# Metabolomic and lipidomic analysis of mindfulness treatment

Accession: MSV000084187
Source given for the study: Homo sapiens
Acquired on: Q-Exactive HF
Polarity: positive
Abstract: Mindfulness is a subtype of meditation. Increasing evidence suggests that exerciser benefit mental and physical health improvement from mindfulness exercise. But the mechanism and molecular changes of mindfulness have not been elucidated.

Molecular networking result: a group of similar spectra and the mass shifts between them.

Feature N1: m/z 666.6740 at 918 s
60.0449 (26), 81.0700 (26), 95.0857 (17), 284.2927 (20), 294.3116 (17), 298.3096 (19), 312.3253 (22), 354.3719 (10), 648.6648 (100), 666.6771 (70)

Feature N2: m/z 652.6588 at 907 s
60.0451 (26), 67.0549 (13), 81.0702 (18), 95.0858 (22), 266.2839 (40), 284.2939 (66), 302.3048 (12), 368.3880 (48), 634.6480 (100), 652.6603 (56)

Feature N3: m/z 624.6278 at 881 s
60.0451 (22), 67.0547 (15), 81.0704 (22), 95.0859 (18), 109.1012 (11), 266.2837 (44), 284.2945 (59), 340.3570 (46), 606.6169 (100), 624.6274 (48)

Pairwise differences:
N3 to N2: +28.0309, +C2H4
N2 to N1: +14.0153, +CH2

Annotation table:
N2: [M+H]+ of C42H85NO3. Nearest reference: Cer 42:0;O2; the fit is partial. Compound class: ceramide.
N3: [M+H]+ of C40H81NO3. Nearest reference: Cer 40:0;O2; the fit is partial. Sum composition; the individual chains are not resolved. (ceramide)
N1: C43H88NO3+; most likely C43H87NO3 as [M+H]+. No structure assigned. Class: Sphingolipids.
